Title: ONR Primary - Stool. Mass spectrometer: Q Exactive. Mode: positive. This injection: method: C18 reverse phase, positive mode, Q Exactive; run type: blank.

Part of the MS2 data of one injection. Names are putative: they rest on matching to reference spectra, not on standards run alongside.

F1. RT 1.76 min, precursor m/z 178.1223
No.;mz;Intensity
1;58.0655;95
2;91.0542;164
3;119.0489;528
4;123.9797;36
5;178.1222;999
Ion formula C11H16NO+; adduct and structure open. Class: Benzene and substituted derivatives.
Assigned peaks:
58.0655 C3H8N+ loss of C8H8O
91.0542 C7H7+ loss of C4H9NO
119.0489 C8H7O+ loss of C3H9N
178.1222 precursor
Possible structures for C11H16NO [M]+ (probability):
0.18 (3-formylphenyl)methyl-trimethylazanium, C[N+](C)(C)Cc1cccc(C=O)c1
0.18 (2-formylphenyl)methyl-trimethylazanium, C[N+](C)(C)Cc1ccccc1C=O
0.16 trimethyl(phenacyl)azanium, C[N+](C)(C)CC(=O)c1ccccc1
0.04 (4-formylphenyl)methyl-trimethylazanium, C[N+](C)(C)Cc1ccc(C=O)cc1
0.44 something else

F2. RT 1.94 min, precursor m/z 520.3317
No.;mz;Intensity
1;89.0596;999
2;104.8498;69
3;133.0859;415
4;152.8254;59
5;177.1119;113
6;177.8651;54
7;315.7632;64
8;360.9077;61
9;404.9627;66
C22H46O12, seen as [M+NH4]+; assigned to undecaethylene glycol, OCCOCCOCCOCCOCCOCCOCCOCCOCCOCCOCCO. Class: Organooxygen compounds.
Assigned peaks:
89.0596 C4H9O2+ from *CCOCCO
133.0859 C6H13O3+ from *CCOCCOCCO
177.1119 C8H17O4+ from *CCOCCOCCOCCO
Possible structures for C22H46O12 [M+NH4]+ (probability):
0.93 undecaethylene glycol, OCCOCCOCCOCCOCCOCCOCCOCCOCCOCCOCCO
0.07 something else

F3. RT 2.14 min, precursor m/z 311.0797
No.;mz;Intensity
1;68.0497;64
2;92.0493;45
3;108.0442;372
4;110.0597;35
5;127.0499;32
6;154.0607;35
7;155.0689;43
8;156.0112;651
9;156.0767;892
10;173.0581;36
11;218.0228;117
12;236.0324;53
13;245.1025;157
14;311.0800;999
Level 2: Sulfadimethoxine | C12H14N4O4S | [M+H]+ | COc1cc(NS(=O)(=O)c2ccc(N)cc2)nc(OC)n1. (Benzene and substituted derivatives).
Assigned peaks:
92.0493 C6H6N+ from *c1ccc(N)cc1
108.0442 C6H6NO+
110.0597 C6H8NO+
127.0499 C5H7N2O2+ loss of C7H8N2O2S
154.0607 C6H8N3O2+ from *Nc1cc(OC)nc(OC)n1
156.0112 C6H6NO2S+ from *S(=O)(=O)c1ccc(N)cc1
156.0767 C6H10N3O2+ from *Nc1cc(OC)nc(OC)n1
218.0228 C6H8N3O4S+ from *S(=O)(=O)Nc1cc(OC)nc(OC)n1
245.1025 C12H13N4O2+ loss of H2O2S
311.0800 precursor

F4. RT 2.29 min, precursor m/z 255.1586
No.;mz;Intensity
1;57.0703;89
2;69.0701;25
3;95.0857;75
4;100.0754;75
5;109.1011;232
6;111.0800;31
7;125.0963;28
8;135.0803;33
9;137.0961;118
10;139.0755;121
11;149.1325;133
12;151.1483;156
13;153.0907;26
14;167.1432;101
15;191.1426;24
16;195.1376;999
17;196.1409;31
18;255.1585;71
Ion C14H23O4+, likely [M+H]+ of C14H22O4; structure open.
Assigned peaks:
57.0703 C4H9+ loss of C10H14O4
95.0857 C7H11+ loss of C7H12O4
109.1011 C8H13+ loss of C6H10O4
137.0961 C9H13O+ loss of C5H10O3
139.0755 C8H11O2+ loss of C6H12O2
149.1325 C11H17+ loss of C3H6O4
151.1483 C11H19+ loss of C3H4O4
167.1432 C11H19O+ loss of C3H4O3
195.1376 C12H19O2+ loss of C2H4O2
255.1585 precursor

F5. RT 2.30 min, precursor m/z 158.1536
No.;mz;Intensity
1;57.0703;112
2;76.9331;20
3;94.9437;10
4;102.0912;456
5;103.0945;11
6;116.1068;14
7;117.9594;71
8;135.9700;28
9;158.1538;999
Ion C9H20NO+, likely [M+H]+ of C9H19NO; structure open.
Assigned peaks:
57.0703 C4H9+ loss of C5H11NO
102.0912 C5H12NO+ loss of C4H8
158.1538 precursor

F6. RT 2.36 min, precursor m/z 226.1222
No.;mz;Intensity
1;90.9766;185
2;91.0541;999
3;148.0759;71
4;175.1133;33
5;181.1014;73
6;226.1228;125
Ion formula C15H16NO+; adduct and structure open.
Assigned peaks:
91.0541 C7H7+ loss of C8H9NO
148.0759 C9H10NO+ loss of C6H6
181.1014 C14H13+ loss of CH3NO
226.1228 precursor

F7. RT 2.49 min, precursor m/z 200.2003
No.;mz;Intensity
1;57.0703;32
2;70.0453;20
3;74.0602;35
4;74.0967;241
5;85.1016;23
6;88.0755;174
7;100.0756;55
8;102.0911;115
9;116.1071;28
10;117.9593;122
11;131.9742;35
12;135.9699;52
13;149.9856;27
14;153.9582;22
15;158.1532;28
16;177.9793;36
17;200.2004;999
Ion C12H26NO+, likely [M+H]+ of C12H25NO; structure open. Class: Fatty Acyls.
Assigned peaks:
57.0703 C4H9+ loss of C8H17NO
74.0602 C3H8NO+ loss of C9H18
74.0967 C4H12N+ loss of C8H14O
85.1016 C6H13+ loss of C6H13NO
88.0755 C4H10NO+ loss of C8H16
100.0756 C5H10NO+ loss of C7H16
102.0911 C5H12NO+ loss of C7H14
116.1071 C6H14NO+ loss of C6H12
158.1532 C9H20NO+ loss of C3H6
200.2004 precursor
Possible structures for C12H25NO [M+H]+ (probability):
0.09 N,N-diethyloctanamide, CCCCCCCC(=O)N(CC)CC
0.07 Dodecanamide, CCCCCCCCCCCC(N)=O
0.84 something else

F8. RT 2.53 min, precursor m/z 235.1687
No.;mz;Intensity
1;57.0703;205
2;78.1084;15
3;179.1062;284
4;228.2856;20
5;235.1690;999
Ion C15H23O2+, likely [M+H]+ of C15H22O2; structure open.
Assigned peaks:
57.0703 C4H9+ loss of C11H14O2
179.1062 C11H15O2+ loss of C4H8
235.1690 precursor
Possible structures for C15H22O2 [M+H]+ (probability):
0.43 3,5-Ditert-butyl-4-hydroxybenzaldehyde, CC(C)(C)c1cc(C=O)cc(C(C)(C)C)c1O
0.07 3,5-Di-tert-butylsalicylaldehyde, CC(C)(C)c1cc(C=O)c(O)c(C(C)(C)C)c1
0.50 something else

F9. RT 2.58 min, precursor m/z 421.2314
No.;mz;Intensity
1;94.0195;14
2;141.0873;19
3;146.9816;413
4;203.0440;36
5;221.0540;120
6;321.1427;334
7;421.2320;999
Ion C18H39NaO7P+, likely [M+Na]+ of C18H39O7P; structure open. Class: Organic phosphoric acids and derivatives.
Assigned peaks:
146.9816 C2H5NaO4P+
203.0440 C6H13NaO4P+
221.0540 C6H15NaO5P+
321.1427 C12H27NaO6P+ loss of C6H12O
421.2320 precursor

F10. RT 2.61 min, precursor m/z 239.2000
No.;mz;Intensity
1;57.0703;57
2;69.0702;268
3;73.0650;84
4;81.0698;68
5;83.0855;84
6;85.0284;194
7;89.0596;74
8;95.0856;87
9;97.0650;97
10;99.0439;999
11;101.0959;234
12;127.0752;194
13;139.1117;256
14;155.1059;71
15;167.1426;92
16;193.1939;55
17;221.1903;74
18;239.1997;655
Ion formula C15H27O2+; adduct and structure open.
Assigned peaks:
57.0703 C4H9+ loss of C11H18O2
69.0702 C5H9+ loss of C10H18O2
73.0650 C4H9O+ loss of C11H18O
81.0698 C6H9+ loss of C9H18O2
83.0855 C6H11+ loss of C9H16O2
85.0284 C4H5O2+ loss of C11H22
95.0856 C7H11+ loss of C8H16O2
97.0650 C6H9O+ loss of C9H18O
99.0439 C5H7O2+ loss of C10H20
101.0959 C6H13O+ loss of C9H14O
127.0752 C7H11O2+ loss of C8H16
139.1117 C9H15O+ loss of C6H12O
155.1059 C9H15O2+ loss of C6H12
167.1426 C11H19O+ loss of C4H8O
221.1903 C15H25O+ loss of H2O
239.1997 precursor

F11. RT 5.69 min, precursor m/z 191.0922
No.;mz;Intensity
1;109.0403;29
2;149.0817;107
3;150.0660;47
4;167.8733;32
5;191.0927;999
Ion formula C9H11N4O+; adduct and structure open.
Assigned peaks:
109.0403 C5H5N2O+ loss of C4H6N2
149.0817 C7H9N4+ loss of C2H2O
150.0660 C7H8N3O+ loss of C2H3N
191.0927 precursor

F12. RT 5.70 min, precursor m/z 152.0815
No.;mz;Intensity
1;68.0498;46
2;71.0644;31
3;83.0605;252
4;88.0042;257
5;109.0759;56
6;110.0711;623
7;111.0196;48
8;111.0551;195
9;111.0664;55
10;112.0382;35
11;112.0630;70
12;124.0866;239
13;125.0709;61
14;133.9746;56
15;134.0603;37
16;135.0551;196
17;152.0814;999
Ion formula C7H10N3O+; adduct and structure open.
Assigned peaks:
68.0498 C4H6N+ loss of C3H4N2O
83.0605 C4H7N2+ loss of C3H3NO
109.0759 C6H9N2+ loss of HNCO
110.0711 C5H8N3+ loss of C2H2O
111.0551 C5H7N2O+ loss of C2H3N
124.0866 C6H10N3+ loss of CO
125.0709 C6H9N2O+ loss of HCN
135.0551 C7H7N2O+ loss of NH3
152.0814 precursor

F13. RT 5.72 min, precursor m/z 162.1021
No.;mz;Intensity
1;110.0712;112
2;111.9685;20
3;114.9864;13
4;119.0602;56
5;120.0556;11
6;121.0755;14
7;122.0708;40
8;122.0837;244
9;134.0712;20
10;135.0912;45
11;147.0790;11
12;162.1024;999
Ion C9H12N3+, likely [M+H]+ of C9H11N3; structure open.
Assigned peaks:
110.0712 C5H8N3+ loss of C4H4
119.0602 C7H7N2+ loss of C2H5N
120.0556 C6H6N3+ loss of C3H6
121.0755 C7H9N2+ loss of C2H3N
122.0708 C6H8N3+ loss of C3H4
122.0837 C7H10N2+•
134.0712 C7H8N3+ loss of C2H4
135.0912 C8H11N2+ loss of HCN
162.1024 precursor

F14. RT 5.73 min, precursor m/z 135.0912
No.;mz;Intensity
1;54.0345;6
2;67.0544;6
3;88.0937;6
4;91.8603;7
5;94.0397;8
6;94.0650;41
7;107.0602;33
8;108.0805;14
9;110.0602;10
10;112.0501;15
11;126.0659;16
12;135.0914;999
Ion formula C8H11N2+; adduct and structure open.
Assigned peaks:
54.0345 C3H4N+ loss of C5H7N
67.0544 C5H7+ loss of C3H4N2
94.0650 C6H8N+ loss of C2H3N
107.0602 C6H7N2+ loss of C2H4
108.0805 C7H10N+ loss of HCN
135.0914 precursor

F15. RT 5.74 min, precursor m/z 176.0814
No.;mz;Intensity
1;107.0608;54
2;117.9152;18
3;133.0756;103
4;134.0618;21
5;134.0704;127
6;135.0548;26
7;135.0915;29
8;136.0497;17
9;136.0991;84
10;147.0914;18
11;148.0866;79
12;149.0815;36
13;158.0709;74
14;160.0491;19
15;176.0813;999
Ion formula C9H10N3O+; adduct and structure open.
Assigned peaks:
107.0608 C6H7N2+ loss of C3H3NO
133.0756 C8H9N2+ loss of HNCO
134.0704 C7H8N3+ loss of C2H2O
135.0548 C7H7N2O+ loss of C2H3N
136.0497 C6H6N3O+ loss of C3H4
148.0866 C8H10N3+ loss of CO
158.0709 C9H8N3+ loss of H2O
176.0813 precursor

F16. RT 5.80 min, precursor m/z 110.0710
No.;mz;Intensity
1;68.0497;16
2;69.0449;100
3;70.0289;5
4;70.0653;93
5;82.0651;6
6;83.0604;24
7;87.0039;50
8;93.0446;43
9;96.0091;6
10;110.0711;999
Ion formula C5H8N3+; adduct and structure open.
Assigned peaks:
68.0497 C4H6N+ loss of CH2N2
69.0449 C3H5N2+ loss of C2H3N
70.0653 C4H8N+ loss of CN2
83.0604 C4H7N2+ loss of HCN
93.0446 C5H5N2+ loss of NH3
110.0711 precursor

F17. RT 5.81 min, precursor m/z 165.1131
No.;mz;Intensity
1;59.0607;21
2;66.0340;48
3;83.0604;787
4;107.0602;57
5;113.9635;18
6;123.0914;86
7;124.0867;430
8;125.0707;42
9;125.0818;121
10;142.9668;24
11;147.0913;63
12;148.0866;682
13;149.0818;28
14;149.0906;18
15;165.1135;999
Ion formula C8H13N4+; adduct and structure open.
Assigned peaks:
66.0340 C4H4N+ loss of C4H9N3
83.0604 C4H7N2+ loss of C4H6N2
107.0602 C6H7N2+ loss of C2H6N2
123.0914 C7H11N2+ loss of CH2N2
124.0867 C6H10N3+ loss of C2H3N
125.0818 C5H9N4+ loss of C3H4
148.0866 C8H10N3+ loss of NH3
165.1135 precursor

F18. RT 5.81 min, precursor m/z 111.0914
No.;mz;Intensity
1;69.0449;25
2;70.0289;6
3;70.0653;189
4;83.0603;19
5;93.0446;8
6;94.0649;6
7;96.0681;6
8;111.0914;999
Ion formula C6H11N2+; adduct and structure open.
Assigned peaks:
69.0449 C3H5N2+ loss of C3H6
70.0653 C4H8N+ loss of C2H3N
83.0603 C4H7N2+ loss of C2H4
111.0914 precursor

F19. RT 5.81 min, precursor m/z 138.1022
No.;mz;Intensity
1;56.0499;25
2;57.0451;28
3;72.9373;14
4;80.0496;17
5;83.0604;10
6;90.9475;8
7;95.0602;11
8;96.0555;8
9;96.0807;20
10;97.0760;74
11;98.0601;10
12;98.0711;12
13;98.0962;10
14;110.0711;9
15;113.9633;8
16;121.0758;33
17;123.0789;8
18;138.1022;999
Ion formula C7H12N3+; adduct and structure open.
Assigned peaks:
56.0499 C3H6N+ loss of C4H6N2
57.0451 C2H5N2+ loss of C5H7N
80.0496 C5H6N+ loss of C2H6N2
83.0604 C4H7N2+ loss of C3H5N
95.0602 C5H7N2+ loss of C2H5N
96.0555 C4H6N3+ loss of C3H6
96.0807 C6H10N+ loss of CH2N2
97.0760 C5H9N2+ loss of C2H3N
98.0711 C4H8N3+ loss of C3H4
98.0962 C6H12N+ loss of CN2
110.0711 C5H8N3+ loss of C2H4
121.0758 C7H9N2+ loss of NH3
138.1022 precursor

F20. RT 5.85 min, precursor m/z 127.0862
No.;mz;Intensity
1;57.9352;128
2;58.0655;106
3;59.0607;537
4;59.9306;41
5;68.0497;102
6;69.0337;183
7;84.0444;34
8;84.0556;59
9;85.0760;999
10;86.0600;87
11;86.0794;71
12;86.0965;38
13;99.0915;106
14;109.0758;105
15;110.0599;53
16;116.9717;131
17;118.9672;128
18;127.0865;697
Ion C6H11N2O+, likely [M+H]+ of C6H10N2O; structure open.
Assigned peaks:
58.0655 C3H8N+ loss of C3H3NO
59.0607 C2H7N2+ loss of C4H4O
68.0497 C4H6N+ loss of C2H5NO
69.0337 C4H5O+ loss of C2H6N2
85.0760 C4H9N2+ loss of C2H2O
86.0600 C4H8NO+ loss of C2H3N
99.0915 C5H11N2+ loss of CO
109.0758 C6H9N2+ loss of H2O
110.0599 C6H8NO+ loss of NH3
127.0865 precursor
Possible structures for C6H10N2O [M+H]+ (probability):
0.27 2,4-dimethyl-4,5-dihydro-1H-pyrimidin-6-one, CC1=NC(C)CC(=O)N1
0.06 2-methyl-1,4,5,6-tetrahydro-1,3-diazepin-7-one, CC1=NCCCC(=O)N1
0.67 something else

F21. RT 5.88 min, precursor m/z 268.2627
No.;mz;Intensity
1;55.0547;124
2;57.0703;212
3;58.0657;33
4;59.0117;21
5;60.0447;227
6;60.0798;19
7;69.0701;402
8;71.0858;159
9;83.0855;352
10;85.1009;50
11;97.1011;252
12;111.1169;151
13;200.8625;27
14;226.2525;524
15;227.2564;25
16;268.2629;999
Ion formula C17H34NO+; adduct and structure open.
Assigned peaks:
55.0547 C4H7+
57.0703 C4H9+
58.0657 C3H8N+
60.0447 C2H6NO+
69.0701 C5H9+ loss of C12H25NO
71.0858 C5H11+ loss of C12H23NO
83.0855 C6H11+ loss of C11H23NO
85.1009 C6H13+ loss of C11H21NO
97.1011 C7H13+ loss of C10H21NO
111.1169 C8H15+ loss of C9H19NO
226.2525 C15H32N+ loss of C2H2O
268.2629 precursor

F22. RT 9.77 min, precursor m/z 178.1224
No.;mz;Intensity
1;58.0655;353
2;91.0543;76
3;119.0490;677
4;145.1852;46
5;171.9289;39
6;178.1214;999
Ion formula C11H16NO+; adduct and structure open. Class: Benzene and substituted derivatives.
Assigned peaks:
58.0655 C3H8N+ loss of C8H8O
91.0543 C7H7+ loss of C4H9NO
119.0490 C8H7O+ loss of C3H9N
178.1214 precursor
Possible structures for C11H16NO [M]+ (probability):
0.18 (3-formylphenyl)methyl-trimethylazanium, C[N+](C)(C)Cc1cccc(C=O)c1
0.18 (2-formylphenyl)methyl-trimethylazanium, C[N+](C)(C)Cc1ccccc1C=O
0.16 trimethyl(phenacyl)azanium, C[N+](C)(C)CC(=O)c1ccccc1
0.04 (4-formylphenyl)methyl-trimethylazanium, C[N+](C)(C)Cc1ccc(C=O)cc1
0.44 something else

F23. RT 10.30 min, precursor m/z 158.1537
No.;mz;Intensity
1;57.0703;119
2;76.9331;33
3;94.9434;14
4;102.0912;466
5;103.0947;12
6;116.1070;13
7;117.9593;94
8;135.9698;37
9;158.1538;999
Ion C9H20NO+, likely [M+H]+ of C9H19NO; structure open.
Assigned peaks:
57.0703 C4H9+ loss of C5H11NO
102.0912 C5H12NO+ loss of C4H8
158.1538 precursor

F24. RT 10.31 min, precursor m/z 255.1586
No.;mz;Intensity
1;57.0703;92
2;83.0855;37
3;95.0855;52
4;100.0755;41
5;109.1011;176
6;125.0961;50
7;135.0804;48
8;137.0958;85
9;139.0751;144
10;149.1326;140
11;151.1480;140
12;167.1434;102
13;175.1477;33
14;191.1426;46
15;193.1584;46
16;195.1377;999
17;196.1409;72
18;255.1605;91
Ion C14H23O4+, likely [M+H]+ of C14H22O4; structure open.
Assigned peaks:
57.0703 C4H9+ loss of C10H14O4
95.0855 C7H11+ loss of C7H12O4
109.1011 C8H13+ loss of C6H10O4
125.0961 C8H13O+ loss of C6H10O3
135.0804 C9H11O+ loss of C5H12O3
137.0958 C9H13O+ loss of C5H10O3
139.0751 C8H11O2+ loss of C6H12O2
149.1326 C11H17+ loss of C3H6O4
151.1480 C11H19+ loss of C3H4O4
167.1434 C11H19O+ loss of C3H4O3
191.1426 C13H19O+ loss of CH2O2 + H2O
193.1584 C13H21O+ loss of CH2O3
195.1377 C12H19O2+ loss of C2H4O2
255.1605 precursor

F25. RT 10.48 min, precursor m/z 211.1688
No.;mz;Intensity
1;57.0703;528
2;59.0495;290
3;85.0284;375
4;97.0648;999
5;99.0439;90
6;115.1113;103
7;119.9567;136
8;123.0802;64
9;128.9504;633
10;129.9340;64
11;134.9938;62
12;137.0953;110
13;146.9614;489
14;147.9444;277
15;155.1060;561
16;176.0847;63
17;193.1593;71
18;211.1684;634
Ion C13H23O2+, likely [M+H]+ of C13H22O2; structure open.
Assigned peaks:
57.0703 C4H9+ loss of C9H14O2
59.0495 C3H7O+ loss of C10H16O
85.0284 C4H5O2+ loss of C9H18
97.0648 C6H9O+ loss of C7H14O
99.0439 C5H7O2+ loss of C8H16
115.1113 C7H15O+ loss of C6H8O
123.0802 C8H11O+ loss of C5H12O
137.0953 C9H13O+ loss of C4H10O
155.1060 C9H15O2+ loss of C4H8
193.1593 C13H21O+ loss of H2O
211.1684 precursor

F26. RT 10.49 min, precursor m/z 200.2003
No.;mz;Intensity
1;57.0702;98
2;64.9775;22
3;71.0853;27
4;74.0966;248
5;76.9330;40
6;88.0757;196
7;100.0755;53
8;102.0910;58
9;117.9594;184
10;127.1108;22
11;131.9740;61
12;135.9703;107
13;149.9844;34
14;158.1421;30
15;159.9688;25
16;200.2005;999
Ion C12H26NO+, likely [M+H]+ of C12H25NO; structure open. Class: Fatty Acyls.
Assigned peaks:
57.0702 C4H9+ loss of C8H17NO
71.0853 C5H11+ loss of C7H15NO
74.0966 C4H12N+ loss of C8H14O
88.0757 C4H10NO+ loss of C8H16
100.0755 C5H10NO+ loss of C7H16
102.0910 C5H12NO+ loss of C7H14
127.1108 C8H15O+ loss of C4H11N
200.2005 precursor
Possible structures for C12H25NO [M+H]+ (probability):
0.09 N,N-diethyloctanamide, CCCCCCCC(=O)N(CC)CC
0.07 Dodecanamide, CCCCCCCCCCCC(N)=O
0.84 something else

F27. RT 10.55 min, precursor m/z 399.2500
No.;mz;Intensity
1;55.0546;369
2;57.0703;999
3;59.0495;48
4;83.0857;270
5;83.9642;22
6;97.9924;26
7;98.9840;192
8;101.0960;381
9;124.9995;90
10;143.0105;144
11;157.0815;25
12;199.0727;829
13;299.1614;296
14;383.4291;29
[M+H]+ of C18H39O7P: Tri(butoxyethyl)phosphate, CCCCOCCOP(=O)(OCCOCCCC)OCCOCCCC, or an isomer much like it. Class: Organic phosphoric acids and derivatives.
Assigned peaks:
55.0546 C4H7+
57.0703 C4H9+
59.0495 C3H7O+
83.0857 C6H11+
98.9840 H4O4P+
101.0960 C6H13O+
124.9995 C2H6O4P+
143.0105 C2H8O5P+
199.0727 C6H16O5P+
299.1614 C12H28O6P+ loss of C6H12O
Possible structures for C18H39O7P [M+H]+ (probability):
0.48 Tri(butoxyethyl)phosphate, CCCCOCCOP(=O)(OCCOCCCC)OCCOCCCC
0.52 something else

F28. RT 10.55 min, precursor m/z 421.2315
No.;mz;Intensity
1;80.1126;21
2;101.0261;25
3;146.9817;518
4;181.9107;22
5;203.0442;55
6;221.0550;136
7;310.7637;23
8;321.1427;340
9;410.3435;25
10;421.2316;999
Ion C18H39NaO7P+, likely [M+Na]+ of C18H39O7P; structure open. Class: Organic phosphoric acids and derivatives.
Assigned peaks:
146.9817 C2H5NaO4P+
203.0442 C6H13NaO4P+
221.0550 C6H15NaO5P+
321.1427 C12H27NaO6P+ loss of C6H12O
421.2316 precursor

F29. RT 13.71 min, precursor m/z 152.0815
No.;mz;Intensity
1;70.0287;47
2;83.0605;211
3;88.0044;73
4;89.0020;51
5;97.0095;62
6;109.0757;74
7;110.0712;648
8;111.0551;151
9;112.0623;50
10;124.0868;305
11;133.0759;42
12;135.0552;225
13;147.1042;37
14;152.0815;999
Ion formula C7H10N3O+; adduct and structure open.
Assigned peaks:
70.0287 C3H4NO+ loss of C4H6N2
83.0605 C4H7N2+ loss of C3H3NO
109.0757 C6H9N2+ loss of HNCO
110.0712 C5H8N3+ loss of C2H2O
111.0551 C5H7N2O+ loss of C2H3N
124.0868 C6H10N3+ loss of CO
135.0552 C7H7N2O+ loss of NH3
152.0815 precursor
